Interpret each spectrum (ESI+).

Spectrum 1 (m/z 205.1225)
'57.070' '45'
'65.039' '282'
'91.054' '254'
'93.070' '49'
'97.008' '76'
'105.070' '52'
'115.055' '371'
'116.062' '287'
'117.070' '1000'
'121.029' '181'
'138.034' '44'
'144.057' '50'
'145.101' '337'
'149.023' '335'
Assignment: Composition C13H17O2+; not identified further. Confidence 0.99. Eluted at 1122 s.
Possible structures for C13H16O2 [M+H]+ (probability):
  3-(4-ethylphenyl)prop-2-enyl acetate, CCc1ccc(C=CCOC(C)=O)cc1: 14%
  something else: 86%
Assigned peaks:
  145.101 C11H13+ loss of C2H4O2
  121.029 C7H5O2+ loss of C6H12
  117.070 C9H9+ loss of C4H8O2
  116.062 C9H8+•
  115.055 C9H7+ loss of C4H10O2
  105.070 C8H9+
  93.070 C7H9+
  91.054 C7H7+
  65.039 C5H5+
  57.070 C4H9+

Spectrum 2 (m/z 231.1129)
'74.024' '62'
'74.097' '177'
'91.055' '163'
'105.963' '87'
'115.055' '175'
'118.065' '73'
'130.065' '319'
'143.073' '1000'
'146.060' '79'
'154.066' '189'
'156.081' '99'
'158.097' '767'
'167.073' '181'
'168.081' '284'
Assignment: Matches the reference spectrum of Tetrahydroharman-3-carboxylic acid. Formula C13H14N2O2, ion [M+H]+, structure CC1NC(C(=O)O)Cc2c1[nH]c1ccccc21. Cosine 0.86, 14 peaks. Eluted at 602 s.
Assigned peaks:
  168.081 C12H10N+ loss of CH5NO2
  167.073 C12H9N+•
  158.097 C11H12N+ loss of C2H3NO2
  156.081 C11H10N+ loss of C2H5NO2
  154.066 C11H8N+ loss of C2H7NO2
  146.060 C9H8NO+ loss of C4H7NO
  143.073 C10H9N+•
  130.065 C9H8N+ indolylmethyl (quinolinium)
  118.065 C8H8N+
  115.055 C9H7+
  91.055 C7H7+
  74.024 C2H4NO2+

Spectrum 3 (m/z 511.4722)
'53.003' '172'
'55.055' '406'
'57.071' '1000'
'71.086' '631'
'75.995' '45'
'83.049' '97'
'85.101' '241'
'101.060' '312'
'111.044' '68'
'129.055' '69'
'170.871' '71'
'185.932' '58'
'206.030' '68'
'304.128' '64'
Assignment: Composition C32H63O4+; not identified further. Confidence 0.98. Eluted at 1168 s.
Assigned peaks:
  129.055 C6H9O3+
  111.044 C6H7O2+
  101.060 C5H9O2+
  85.101 C6H13+
  83.049 C5H7O+
  71.086 C5H11+
  57.071 C4H9+
  55.055 C4H7+
  53.003 C3HO+

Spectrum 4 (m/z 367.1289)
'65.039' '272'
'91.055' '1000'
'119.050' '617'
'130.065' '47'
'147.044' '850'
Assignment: Ion C20H19N2O5+, likely [M+H]+ of C20H18N2O5; structure open. Confidence 0.93. Eluted at 899 s.
Possible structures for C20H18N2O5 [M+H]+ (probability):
  O=C(O)C1CC2(O)c3ccccc3NC2N1C(=O)C=Cc1ccc(O)cc1 (in silico): 9%
  O=C(C=Cc1ccc(O)cc1)NC(Cc1c[nH]c2ccc(O)cc12)C(=O)O: 8%
  something else: 83%
Assigned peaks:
  147.044 C9H7O2+
  130.065 C9H8N+
  119.050 C8H7O+
  91.055 C7H7+
  65.039 C5H5+

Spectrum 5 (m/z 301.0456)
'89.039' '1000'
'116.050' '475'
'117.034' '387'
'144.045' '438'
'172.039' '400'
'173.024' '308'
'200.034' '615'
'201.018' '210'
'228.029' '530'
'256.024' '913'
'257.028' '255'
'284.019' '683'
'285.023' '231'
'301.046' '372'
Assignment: Ion C14H9N2O6+, likely [M+H]+ of C14H8N2O6; structure open. Confidence 0.94. Eluted at 1119 s.
Assigned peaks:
  301.046 precursor
  200.034 C11H6NO3+
  172.039 C10H6NO2+
  144.045 C9H6NO+
  117.034 C8H5O+
  116.050 C8H6N+
  89.039 C7H5+

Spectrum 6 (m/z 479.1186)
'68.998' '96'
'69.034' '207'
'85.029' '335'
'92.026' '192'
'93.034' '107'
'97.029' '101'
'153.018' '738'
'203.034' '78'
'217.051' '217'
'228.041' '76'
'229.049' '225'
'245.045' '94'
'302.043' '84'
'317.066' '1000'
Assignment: Level 3: C22H22O12 | [M+H]+ | Isorhamnetin-3-O-glucoside or isomer | COc1cc(-c2oc3cc(O)cc(O)c3c(=O)c2OC2OC(CO)C(O)C(O)C2O)ccc1O. Eluted at 1222 s.
Assigned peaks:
  317.066 C16H13O7+
  245.045 C13H9O5+
  217.051 C12H9O4+
  203.034 C11H7O4+
  153.018 C7H5O4+
  97.029 C5H5O2+
  93.034 C6H5O+
  92.026 C6H4O+•
  85.029 C4H5O2+
  69.034 C4H5O+
  68.998 C3HO2+

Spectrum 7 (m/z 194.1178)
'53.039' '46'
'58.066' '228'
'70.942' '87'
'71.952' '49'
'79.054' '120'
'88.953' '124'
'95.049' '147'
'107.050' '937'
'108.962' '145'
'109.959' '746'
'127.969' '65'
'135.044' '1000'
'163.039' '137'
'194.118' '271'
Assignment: Ion C11H16NO2+, likely [M+H]+ of C11H15NO2; structure open. Confidence 0.95. Eluted at 803 s.
Assigned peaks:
  194.118 precursor
  135.044 C8H7O2+ loss of C3H9N
  107.050 C7H7O+ loss of C4H9NO
  95.049 C6H7O+ loss of C5H9NO
  79.054 C6H7+
  58.066 C3H8N+
  53.039 C4H5+

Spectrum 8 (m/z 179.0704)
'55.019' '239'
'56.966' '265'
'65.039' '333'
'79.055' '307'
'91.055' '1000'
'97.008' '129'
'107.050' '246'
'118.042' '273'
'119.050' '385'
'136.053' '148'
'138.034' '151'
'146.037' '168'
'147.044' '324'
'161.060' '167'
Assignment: Ion C10H11O3+, likely [M+H]+ of C10H10O3; structure open. Confidence 0.95. Eluted at 1049 s.
Possible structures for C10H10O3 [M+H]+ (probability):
  Coniferyl aldehyde, COc1cc(C=CC=O)ccc1O: 12%
  3-(3-hydroxy-4-methoxyphenyl)prop-2-enal, COc1ccc(C=CC=O)cc1O: 8%
  7-methoxy-2H-chromen-8-ol, COc1ccc2c(c1O)OCC=C2: 3%
  something else: 77%
Assigned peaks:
  161.060 C10H9O2+ loss of H2O
  147.044 C9H7O2+ loss of CH4O
  146.037 C9H6O2+•
  136.053 C8H8O2+•
  119.050 C8H7O+ loss of C2H4O2
  118.042 C8H6O+•
  107.050 C7H7O+ loss of C3H4O2
  91.055 C7H7+ loss of C3H4O3
  79.055 C6H7+
  65.039 C5H5+
  55.019 C3H3O+

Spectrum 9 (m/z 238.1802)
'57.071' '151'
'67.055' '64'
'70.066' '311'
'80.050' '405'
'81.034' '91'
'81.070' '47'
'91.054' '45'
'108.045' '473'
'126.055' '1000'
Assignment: Ion C14H24NO2+, likely [M+H]+ of C14H23NO2; structure open. Confidence 0.96. Eluted at 1181 s.
Assigned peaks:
  126.055 C6H8NO2+
  108.045 C6H6NO+
  91.054 C7H7+
  81.070 C6H9+
  81.034 C5H5O+
  80.050 C5H6N+
  70.066 C4H8N+
  67.055 C5H7+
  57.071 C4H9+

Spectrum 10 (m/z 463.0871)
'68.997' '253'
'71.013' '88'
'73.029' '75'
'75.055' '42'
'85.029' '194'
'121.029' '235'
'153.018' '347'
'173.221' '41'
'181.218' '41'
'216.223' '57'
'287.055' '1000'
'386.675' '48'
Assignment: Level 3: C21H18O12 | [M+H]+ | Kaempferol 3-glucuronide or isomer | O=C(O)C1OC(Oc2c(-c3ccc(O)cc3)oc3cc(O)cc(O)c3c2=O)C(O)C(O)C1O. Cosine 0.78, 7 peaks. Eluted at 1173 s.
Assigned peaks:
  287.055 C15H11O6+
  153.018 C7H5O4+
  121.029 C7H5O2+
  85.029 C4H5O2+
  73.029 C3H5O2+
  71.013 C3H3O2+
  68.997 C3HO2+

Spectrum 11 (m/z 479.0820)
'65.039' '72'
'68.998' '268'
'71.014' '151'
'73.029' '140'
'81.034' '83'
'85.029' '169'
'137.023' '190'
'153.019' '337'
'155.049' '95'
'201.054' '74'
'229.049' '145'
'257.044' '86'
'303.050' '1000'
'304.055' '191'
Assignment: Neutral formula C21H18O13 ([M+H]+); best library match Quercetin-3-O-glucuronide, SMILES O(c1c(-c2ccc(O)c(O)c2)oc2cc(O)cc(O)c2c1=O)C1OC(C(=O)O)C(O)C(O)C1O. Isomers are not excluded. Eluted at 1022 s.
Assigned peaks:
  303.050 C15H11O7+
  257.044 C14H9O5+
  229.049 C13H9O4+
  201.054 C12H9O3+
  155.049 C11H7O+
  153.019 C7H5O4+
  137.023 C7H5O3+
  85.029 C4H5O2+
  81.034 C5H5O+
  73.029 C3H5O2+
  71.014 C3H3O2+
  68.998 C3HO2+
  65.039 C5H5+

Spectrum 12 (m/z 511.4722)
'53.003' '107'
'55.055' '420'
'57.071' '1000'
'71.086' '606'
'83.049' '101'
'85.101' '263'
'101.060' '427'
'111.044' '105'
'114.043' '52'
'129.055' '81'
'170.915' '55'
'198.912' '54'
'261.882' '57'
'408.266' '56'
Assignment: Composition C32H63O4+; not identified further. Likely class: Fatty Acyls. Confidence 0.98. Eluted at 1021 s.
Assigned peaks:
  129.055 C6H9O3+
  111.044 C6H7O2+
  101.060 C5H9O2+
  85.101 C6H13+
  83.049 C5H7O+
  71.086 C5H11+
  57.071 C4H9+
  55.055 C4H7+
  53.003 C3HO+

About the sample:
Instrument: Thermo-Fisher Q-Orbitrap MS/MS
Preparation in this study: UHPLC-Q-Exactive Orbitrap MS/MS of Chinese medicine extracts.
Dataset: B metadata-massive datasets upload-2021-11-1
